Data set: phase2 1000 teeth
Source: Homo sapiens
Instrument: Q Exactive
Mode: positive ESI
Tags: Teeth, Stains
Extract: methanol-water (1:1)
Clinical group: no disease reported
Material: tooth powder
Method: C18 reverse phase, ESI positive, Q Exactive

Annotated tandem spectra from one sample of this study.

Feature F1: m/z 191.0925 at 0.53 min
81.0449 3 C4H5N2+
108.0556 11 C5H6N3+ (C4H5NO lost)
120.0807 2 C8H10N+ (CHN3O lost)
122.0711 1 C6H8N3+ (C3H3NO lost)
132.0809 1
146.0965 1
148.0867 3 C8H10N3+ (HNCO lost)
149.1073 1
163.0863 1
163.0982 1 C8H11N4+ (CO lost)
163.1222 1
164.0818 1 C8H10N3O+ (HCN lost)
173.0707 2
173.1069 1
174.0665 1 C9H8N3O+ (NH3 lost)
174.0913 1
174.1032 1
191.0927 100 precursor
Assignment: C9H11N4O+; most likely C9H10N4O as [M+H]+. No structure assigned.

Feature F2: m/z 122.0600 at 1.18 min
79.0180 47 C5H3O+ (C2H5N lost)
79.0544 6 C6H7+ (HNCO lost)
88.0232 19
94.0400 2
94.0650 3 C6H8N+ (CO lost)
104.0495 14 C7H6N+ (H2O lost)
105.0335 7 C7H5O+ (NH3 lost)
105.0699 3
122.0600 100 precursor
Assignment: Ion formula C7H8NO+; adduct and structure open.

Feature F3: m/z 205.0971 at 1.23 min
118.0651 9 C8H8N+ (C3H5NO2 lost)
120.0808 58 C8H10N+ (C3H3NO2 lost)
131.0492 5 C9H7O+ (C2H6N2O lost)
132.0808 15 C9H10N+ (C2H3NO2 lost)
144.0808 13 C10H10N+ (CH3NO2 lost)
146.0600 73 C9H8NO+ (C2H5NO lost)
159.0916 9 C10H11N2+ (CH2O2 lost)
160.0757 6 C10H10NO+ (CH3NO lost)
170.0598 4 C11H8NO+ (H2O + NH3 lost)
177.1021 13 C10H13N2O+ (CO lost)
188.0705 100 C11H10NO2+ (NH3 lost)
205.0960 34 precursor
Assignment: Ion formula C11H13N2O2+; adduct and structure open.
Chance of each structure for C11H12N2O2 [M+H]+: 25% O=C1CNC(=O)C(Cc2ccccc2)N1; 75% other

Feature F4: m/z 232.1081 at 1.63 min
79.0543 1 C6H7+
84.0557 26 C3H6N3+
103.0542 10 C8H7+
107.0491 6 C7H7O+
120.0807 1 C8H10N+
131.0491 9 C9H7O+
186.1024 4 C11H12N3+ (CH2O2 lost)
214.0982 2 C12H12N3O+ (H2O lost)
215.0905 1
215.1173 2
232.1082 100 precursor
Assignment: C12H14N3O2+; most likely C12H13N3O2 as [M+H]+. No structure assigned.

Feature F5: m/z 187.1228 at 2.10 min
86.0965 4
88.0216 2
88.1122 4
91.0542 9 C7H7+ (C5H8N2 lost)
95.0603 1 C5H7N2+ (C7H8 lost)
96.0682 2
109.0760 7 C6H9N2+ (C6H6 lost)
109.1010 1 C8H13+ (C4H2N2 lost)
118.0651 13 C8H8N+ (C4H7N lost)
141.1102 1
144.0807 1 C10H10N+ (C2H5N lost)
145.0760 1 C9H9N2+ (C3H6 lost)
146.0599 1
159.0906 1
170.0603 1
170.0964 1 C12H12N+ (NH3 lost)
172.0992 1
187.1228 100 precursor
Assignment: Ion formula C12H15N2+; adduct and structure open.

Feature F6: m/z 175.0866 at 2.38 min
88.0214 1
91.0542 2 C7H7+ (C3H4N2O lost)
97.0396 12 C4H5N2O+ (C6H6 lost)
130.0320 2
130.0651 12 C9H8N+ (CH3NO lost)
132.0807 2 C9H10N+ (HNCO lost)
133.0758 1 C8H9N2+ (C2H2O lost)
147.0912 4 C9H11N2+ (CO lost)
148.0755 2 C9H10NO+ (HCN lost)
157.0757 3 C10H9N2+ (H2O lost)
158.0601 22 C10H8NO+ (NH3 lost)
160.0631 2
160.0995 1
175.0866 100 precursor
Assignment: C10H11N2O+; most likely C10H10N2O as [M+H]+. No structure assigned.

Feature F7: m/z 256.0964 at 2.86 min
86.0965 4
108.0807 89 C7H10N+
149.0233 100 C8H5O3+
150.0634 8
176.9383 4
204.9330 5
211.1438 17
220.1410 5
232.9284 15
238.0859 22 C15H12NO2+ (H2O lost)
250.9381 8
Assignment: C15H14NO3+; most likely C15H13NO3 as [M+H]+. No structure assigned. Class: Benzene and substituted derivatives.
Chance of each structure for C15H13NO3 [M+H]+: 9% N-m-Tolylphthalamic acid, Cc1cccc(NC(=O)c2ccccc2C(=O)O)c1; 5% 2-[(4-methylphenyl)carbamoyl]benzoic acid, Cc1ccc(NC(=O)c2ccccc2C(=O)O)cc1; 86% other

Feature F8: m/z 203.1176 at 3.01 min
80.0497 3 C5H6N+
91.0543 2 C7H7+
105.0335 10 C7H5O+ (C5H10N2 lost)
122.0602 3 C7H8NO+ (C5H7N lost)
125.0708 2 C6H9N2O+ (C6H6 lost)
136.0757 3 C8H10NO+ (C4H5N lost)
144.0806 2 C10H10N+ (C2H5NO lost)
158.0966 5 C11H12N+ (CH3NO lost)
160.1124 2 C11H14N+ (HNCO lost)
161.0713 2 C9H9N2O+ (C3H6 lost)
161.1074 2 C10H13N2+ (C2H2O lost)
175.0872 2 C10H11N2O+ (C2H4 lost)
175.1228 4 C11H15N2+ (CO lost)
176.1071 5 C11H14NO+ (HCN lost)
185.1073 2 C12H13N2+ (H2O lost)
186.0546 4
186.0912 9 C12H12NO+ (NH3 lost)
203.1180 100 precursor
Assignment: Ion formula C12H15N2O+; adduct and structure open.

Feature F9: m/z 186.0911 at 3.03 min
84.9598 6
98.0238 2
119.0603 2
126.0549 3
129.0699 2 C10H9+ (C2H3NO lost)
135.0075 3
141.0694 3 C11H9+ (CH3NO lost)
143.0735 2 C10H9N+•
143.0858 2 C11H11+ (HNCO lost)
144.0809 13 C10H10N+ (C2H2O lost)
158.0963 5 C11H12N+ (CO lost)
163.0029 3
163.1152 2
168.0809 5 C12H10N+ (H2O lost)
168.1019 8
169.0643 2 C12H9O+ (NH3 lost)
171.0450 2
186.0914 100 precursor
Assignment: Ion formula C12H12NO+; adduct and structure open.

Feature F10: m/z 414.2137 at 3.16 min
84.0807 4 C5H10N+
86.0964 36 C5H12N+
120.0807 5 C8H10N+
130.0657 6 C9H8N+
199.0863 35 C12H11N2O+
227.0815 53 C13H11N2O2+
256.1078 70 C14H14N3O2+
284.0735 5
284.1030 100 C15H14N3O3+
309.3089 4
369.1920 47 C20H25N4O3+ (CH3NO lost)
397.1862 16 C21H25N4O4+ (NH3 lost)
414.2141 31 precursor
Assignment: Ion formula C21H28N5O4+; adduct and structure open. Class: Carboxylic acids and derivatives.

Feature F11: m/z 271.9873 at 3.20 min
137.0233 100 C7H5O3+
161.9507 7 C5H2Cl2NO+
229.0917 6
271.9873 22 precursor
Assignment: Ion formula C11H8Cl2NO3+; adduct and structure open.

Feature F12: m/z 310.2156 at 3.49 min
91.0542 5 C7H7+
105.0336 27 C7H5O+
105.0699 4 C8H9+
159.1167 5 C12H15+
195.1171 4 C15H15+
219.1177 7
223.1118 11 C16H15O+ from *C(C(=O)CC)(c1ccccc1)c1ccccc1
247.1483 4 C19H19+ (C2H9NO lost)
265.1586 100 C19H21O+ (C2H7N lost)
310.2177 17 precursor
Assignment: Neutral formula C21H27NO ([M+H]+); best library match Methadone, SMILES c1cccc(C(CC(C)N(C)C)(C(=O)CC)c2ccccc2)c1.

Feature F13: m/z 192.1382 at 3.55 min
100.0757 5 C5H10NO+ from *C(=O)N(CC)CC
108.0808 12 C7H10N+ (C5H8O lost)
119.0492 91 C8H7O+ from *C(=O)c1cccc(C)c1
192.1383 100 precursor
Assignment: Best structure, with high confidence: DEET, CCN(CC)C(=O)c1cccc(C)c1 (C12H17NO, [M+H]+).
Chance of each structure for C12H17NO [M+H]+: 91% DEET, CCN(CC)C(=O)c1cccc(C)c1; 9% other

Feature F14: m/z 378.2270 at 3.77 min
135.0803 42 C9H11O+
179.1066 100 C11H15O2+
223.1329 40 C13H19O3+
Assignment: Ion formula C21H32NO5+; adduct and structure open.

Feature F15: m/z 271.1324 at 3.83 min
88.1121 4
121.0284 100 C7H5O2+
177.0913 4 C11H13O2+ (C6H6O lost)
229.0858 14 C14H13O3+ (C3H6 lost)
271.1322 39 precursor
Assignment: Ion formula C17H19O3+; adduct and structure open. Class: Benzene and substituted derivatives.

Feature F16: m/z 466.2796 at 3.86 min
89.0598 8
133.0862 7
135.0804 100 C9H11O+
161.0964 4 C11H13O+
179.1066 52 C11H15O2+
223.1332 97 C13H19O3+
267.1586 19 C15H23O4+
Assignment: C25H40NO7+; most likely C25H36O7 as [M+NH4]+. No structure assigned.
Chance of each structure for C25H36O7 [M+NH4]+: 21% CC(C)(c1ccc(OCCOCCO)cc1)c1ccc(OCCOCCOCCO)cc1 (in silico); 79% other

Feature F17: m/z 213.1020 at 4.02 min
96.0444 22 C5H6NO+
124.0393 29
195.0916 100 C13H11N2+ (H2O lost)
213.1021 33 precursor
Assignment: C13H13N2O+; most likely C13H12N2O as [M+H]+. No structure assigned.

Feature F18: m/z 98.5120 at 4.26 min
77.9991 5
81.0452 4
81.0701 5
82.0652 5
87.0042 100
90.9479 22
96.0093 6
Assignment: Unassigned.

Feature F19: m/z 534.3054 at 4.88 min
113.0596 100 C6H9O2+
135.0803 34 C9H11O+
179.1067 6 C11H15O2+
223.1329 54 C13H19O3+
335.1850 7 C19H27O5+
Assignment: Best ion formula, uncertain: C29H44NO8+. Class: Benzene and substituted derivatives.

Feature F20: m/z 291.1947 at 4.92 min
113.0596 18 C6H9O2+
249.1847 100 C16H25O2+ (C2H2O lost)
291.1949 41 precursor
Assignment: Ion formula C18H27O3+; adduct and structure open.

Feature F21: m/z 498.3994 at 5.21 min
101.0960 9 C6H13O+
115.1118 51 C7H15O+
117.0910 26 C6H13O2+
173.1535 100 C10H21O2+
175.1332 5 C9H19O3+
231.1954 5 C13H27O3+
447.3462 5
Assignment: C25H56NO8+; most likely C25H52O8 as [M+NH4]+. No structure assigned.
Chance of each structure for C25H52O8 [M+NH4]+: 30% CCCCOCC(C)OCC(C)OCC(C)OCC(C)OCC(C)OCC(C)OCC(C)O; 8% CC(C)COC(C)COC(C)COC(C)COC(C)COC(C)COC(C)COC(C)CO; 6% CCC(C)OCC(C)OCC(C)OCC(C)OCC(C)OCC(C)OCC(C)OCC(C)O; 6% CCCCOC(C)COC(C)COC(C)COC(C)COC(C)COC(C)COC(C)CO; 50% other

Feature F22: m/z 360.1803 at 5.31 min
105.0335 43 C7H5O+
163.0753 100 C10H11O2+
Assignment: Ion formula C20H26NO5+; adduct and structure open.

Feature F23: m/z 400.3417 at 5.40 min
85.0285 100 C4H5O2+
133.0648 10 C9H9O+
233.1171 4
341.2687 8 C20H37O4+ (C3H9N lost)
400.3421 62 precursor
Assignment: Ion formula C23H46NO4+; adduct and structure open.

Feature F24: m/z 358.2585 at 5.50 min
84.0444 13 C4H6NO+
100.0393 26 C4H6NO2+
102.0550 56 C4H8NO2+
126.0553 7 C6H8NO2+
154.0500 14 C7H8NO3+
156.1016 4 C8H14NO2+
158.1176 48 C8H16NO2+
172.0603 100 C7H10NO4+
214.1804 10 C12H24NO2+
218.1386 23 C10H20NO4+
228.1230 41 C11H18NO4+
246.1338 11 C11H20NO5+
284.1849 16 C15H26NO4+ (C4H10O lost)
330.2644 8 C18H36NO4+ (CO lost)
Assignment: C19H36NO5+; most likely C19H35NO5 as [M+H]+. No structure assigned. Class: Carboxylic acids and derivatives.

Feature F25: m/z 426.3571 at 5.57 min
85.0285 100 C4H5O2+
385.1784 18
426.3575 72 precursor
Assignment: Ion formula C25H48NO4+; adduct and structure open.

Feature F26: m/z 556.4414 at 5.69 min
89.0597 45 C4H9O2+
97.1010 5 C7H13+
113.0595 6 C6H9O2+
132.0445 12
133.0855 29 C6H13O3+
134.0600 5
146.0599 100
177.1123 6 C8H17O4+
202.1582 5 C14H20N+
212.1431 5 C15H18N+
213.0906 5
230.1538 48 C15H20NO+
258.1486 67
371.2283 5 C16H35O9+
514.2941 17
Assignment: Ion formula C28H62NO9+; adduct and structure open.

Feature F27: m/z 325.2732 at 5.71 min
81.0700 46 C6H9+
83.0857 17 C6H11+
93.0699 12 C7H9+
95.0855 56 C7H11+
97.1011 18 C7H13+
107.0853 20 C8H11+
109.1012 49 C8H13+
121.1009 20 C9H13+
123.1168 33 C9H15+
135.1167 22 C10H15+
137.1324 15 C10H17+
149.1320 22 C11H17+
163.1481 20 C12H19+
209.1172 16
237.1122 15
271.2410 11
289.2527 26 C20H33O+ (2 H2O lost)
307.2626 100 C20H35O2+ (H2O lost)
Assignment: Level 3: related to FA 20:2, with +O (+15.9949 Da). (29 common, 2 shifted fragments) Likely C20H36O3, observed as [M+H]+. Likely change: an extra oxygen (hydroxylated or oxidized form). The scaffold is a hypothesis.

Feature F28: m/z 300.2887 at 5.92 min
81.0701 60 C6H9+
82.0734 23
83.0857 54 C6H11+
84.0890 26
85.1013 26 C6H13+
95.0855 65 C7H11+
96.0889 27
97.1011 69 C7H13+
98.1047 34
109.1012 42 C8H13+
110.1047 35
111.1168 29 C8H15+
123.1168 28 C9H15+
246.2295 59
264.2409 44
282.2789 41 C18H36NO+ (H2O lost)
283.2632 100 C18H35O2+ (NH3 lost)
300.2896 97 precursor
Assignment: Ion formula C18H38NO2+; adduct and structure open.

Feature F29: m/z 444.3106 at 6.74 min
164.0705 21 C9H10NO2+
276.1954 100 C17H26NO2+
444.3104 22 precursor
Assignment: Ion formula C27H42NO4+; adduct and structure open.
